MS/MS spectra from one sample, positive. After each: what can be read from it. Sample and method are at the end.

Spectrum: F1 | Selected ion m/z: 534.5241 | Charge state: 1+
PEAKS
  88.1130: 3 (C5H14N+)
  143.1154: 1
  143.1518: 2
  264.2697: 13 (C18H34N+)
  282.2806: 1 (C18H36NO+)
  294.2791: 5 (C19H36NO+)
  331.2064: 1
  397.0292: 2
  516.5169: 19 (C35H66NO+ loss of H2O)
  517.2276: 2
  517.4130: 6
  534.5251: 100 (C35H68NO2+ (precursor))
Result: [M+H-H2O]+ of Cer 18:1;O2/17:0, C35H69NO3 (rule-based lipid annotation). Retention time: 510 s.

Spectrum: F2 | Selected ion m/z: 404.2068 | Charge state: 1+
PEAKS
  93.0696: 5 (C7H9+)
  105.0715: 23
  121.0657: 24 (C8H9O+)
  147.0667: 5
  267.1216: 15 (C14H19O5+)
  281.1041: 4 (C14H17O6+)
  369.1707: 6 (C22H25O5+ loss of H2O + NH3)
  387.1797: 100 (C22H27O6+ loss of NH3)
  404.2035: 22 (C22H30NO6+ (precursor))
Result: C22H30NO6+; most likely C22H26O6 as [M+NH4]+. No structure assigned. (p = 0.99). Retention time: 34 s.
Chance of each structure for C22H26O6 [M+NH4]+: Cc1ccc(C2OC3COC(c4ccc(C)cc4)OC3C(C(O)CO)O2)cc1: 47%; Cc1cccc(C2OC3COC(c4cccc(C)c4)OC3C(C(O)CO)O2)c1: 6%; Cc1ccccc1C1OC2COC(c3ccccc3C)OC2C(C(O)CO)O1: 5%; Cc1ccc(C2OCC(C3OC(c4ccc(C)cc4)OC3C(O)CO)O2)cc1: 4%; not listed: 38%

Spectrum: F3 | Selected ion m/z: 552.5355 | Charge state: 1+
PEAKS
  252.2694: 7 (C17H34N+)
  264.2690: 76 (C18H34N+)
  282.2798: 10 (C18H36NO+)
  504.5120: 5 (C34H66NO+ loss of CH4O2)
  516.5141: 13 (C35H66NO+ loss of 2 H2O)
  534.5246: 100 (C35H68NO2+ loss of H2O)
  552.5334: 26 (C35H70NO3+ (precursor))
Result: Fragments are those of a ceramide. Mass fits Cer 18:1;O2/17:0, C35H69NO3, as [M+H]+. Retention time: 428 s.

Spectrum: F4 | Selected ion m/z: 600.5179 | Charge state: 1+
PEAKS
  57.0696: 3 (C4H9+)
  133.0856: 15
  355.2935: 8
  383.3173: 55 (C23H43O4+)
  383.3349: 14
  415.2496: 70
  439.3586: 9
  439.3776: 31 (C27H51O4+)
  467.4057: 26
  600.5160: 100 (C35H70NO6+ (precursor))
Result: [M+NH4]+ of TG 32:0, C35H66O6 (rule-based lipid annotation). Retention time: 469 s.

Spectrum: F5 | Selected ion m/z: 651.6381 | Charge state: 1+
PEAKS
  264.2685: 33 (C18H34N+)
  282.2788: 5 (C18H36NO+)
  516.5135: 8
  534.5264: 100 (C35H68NO2+)
  552.5367: 39 (C35H70NO3+ loss of C6H13N)
  651.6431: 34 (C41H83N2O3+ (precursor))
Result: Lipid Cer 41:2;O2 (C41H79NO3, [M+NH4]+); chains and positions are not fixed. (p = 0.91). Retention time: 422 s.

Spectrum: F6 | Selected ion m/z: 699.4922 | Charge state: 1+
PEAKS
  579.5332: 14 (C35H72NaO4+)
  601.5182: 16 (C37H70NaO4+ loss of H3PO4)
  699.4926: 100 (C37H73NaO8P+ (precursor))
Result: C37H73NaO8P+; most likely C37H73O8P as [M+Na]+. No structure assigned. Likely class: Glycerophospholipids. (p = 0.99). Retention time: 805 s.

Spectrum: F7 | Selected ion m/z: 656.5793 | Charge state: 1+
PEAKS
  281.0159: 5
  411.3451: 15 (C25H47O4+)
  439.3790: 95 (C27H51O4+)
  467.4125: 14 (C29H55O4+)
  656.5809: 100 (C39H78NO6+ (precursor))
Result: triacylglycerol; TG 36:0; C39H74O6; [M+NH4]+. Retention time: 520 s.

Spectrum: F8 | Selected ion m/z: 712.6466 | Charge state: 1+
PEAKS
  411.3461: 9 (C25H47O4+)
  439.3778: 30 (C27H51O4+)
  467.4077: 26 (C29H55O4+)
  495.4423: 43 (C31H59O4+)
  523.4718: 5 (C33H63O4+)
  551.5012: 7 (C35H67O4+)
  551.5256: 2
  579.5351: 2 (C37H71O4+)
  712.6439: 100 (C43H86NO6+ (precursor))
Result: [M+NH4]+ of TG 40:0, C43H82O6 (rule-based lipid annotation). Sum composition; the individual chains are not resolved. Retention time: 570 s.

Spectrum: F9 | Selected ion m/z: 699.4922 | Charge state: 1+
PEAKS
  579.5370: 13 (C35H72NaO4+)
  601.5202: 15 (C37H70NaO4+ loss of H3PO4)
  699.4913: 100 (C37H73NaO8P+ (precursor))
Result: C37H73NaO8P+; most likely C37H73O8P as [M+Na]+. No structure assigned. Likely class: Glycerophospholipids. (p = 0.99). Retention time: 726 s.

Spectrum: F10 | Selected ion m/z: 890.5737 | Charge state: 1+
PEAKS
  327.2894: 6 (C20H39O3+)
  613.5195: 100 (C40H69O4+)
  873.5488: 20 (C46H82O13P+ loss of NH3)
  890.5767: 21 (C46H85NO13P+ (precursor))
Result: C46H85NO13P+; most likely C46H81O13P as [M+NH4]+. No structure assigned. Likely class: Glycerophospholipids. (p = 0.99). Retention time: 325 s.

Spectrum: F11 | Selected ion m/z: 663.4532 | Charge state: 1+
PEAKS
  327.0774: 2
  383.1384: 4 (C22H24O4P+)
  439.2018: 9 (C26H32O4P+)
  495.2647: 35 (C30H40O4P+)
  551.3288: 29 (C34H48O4P+)
  607.3921: 40 (C38H56O4P+ loss of C4H8)
  663.4544: 100 (C42H64O4P+ (precursor))
Result: Tris(2,4-di-tert-butylphenyl)phosphate, C42H63O4P, [M+H]+, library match (level 2). SMILES CC(C)(C)c1ccc(OP(=O)(Oc2ccc(C(C)(C)C)cc2C(C)(C)C)Oc2ccc(C(C)(C)C)cc2C(C)(C)C)c(C(C)(C)C)c1. Belongs to Organic phosphoric acids and derivatives. Retention time: 457 s.

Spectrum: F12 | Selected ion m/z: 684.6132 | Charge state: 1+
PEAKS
  411.3462: 8 (C25H47O4+)
  439.3781: 27 (C27H51O4+)
  467.4104: 55 (C29H55O4+)
  495.4479: 7
  523.4661: 3
  684.6132: 100 (C41H82NO6+ (precursor))
Result: Lipid: TG 38:0 (C41H78O6, [M+NH4]+). Retention time: 546 s.

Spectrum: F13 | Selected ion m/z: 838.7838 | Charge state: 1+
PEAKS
  537.4886: 6 (C34H65O4+)
  551.5043: 55 (C35H67O4+)
  565.5196: 23 (C36H69O4+)
  579.5355: 30 (C37H71O4+)
  761.5052: 5
  773.5443: 4
  791.5450: 3
  838.7883: 100 (C52H104NO6+ (precursor))
Result: Lipid: TG 49:0 (C52H100O6, [M+NH4]+). Retention time: 639 s.

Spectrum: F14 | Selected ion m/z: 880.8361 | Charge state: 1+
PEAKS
  579.5344: 42 (C37H71O4+)
  593.5502: 64 (C38H73O4+)
  607.5687: 8 (C39H75O4+)
  880.8338: 100 (C55H110NO6+ (precursor))
Result: Level 3: TG 52:0 | C55H106O6 | [M+NH4]+. Retention time: 660 s.

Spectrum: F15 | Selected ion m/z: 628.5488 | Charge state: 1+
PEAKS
  100.1147: 2
  355.2734: 2
  355.2843: 3 (C21H39O4+)
  383.3158: 21 (C23H43O4+)
  411.3466: 28 (C25H47O4+)
  439.3767: 12 (C27H51O4+)
  467.4129: 15 (C29H55O4+)
  523.4639: 2
  523.4865: 3
  628.5547: 100 (C37H74NO6+ (precursor))
Result: Lipid: TG 34:0 (C37H70O6, [M+NH4]+). Retention time: 501 s.

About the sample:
Organism or sample type: Rattus norvegicus
Run type: standard
Method: positive mode
Material: lipid standards
Data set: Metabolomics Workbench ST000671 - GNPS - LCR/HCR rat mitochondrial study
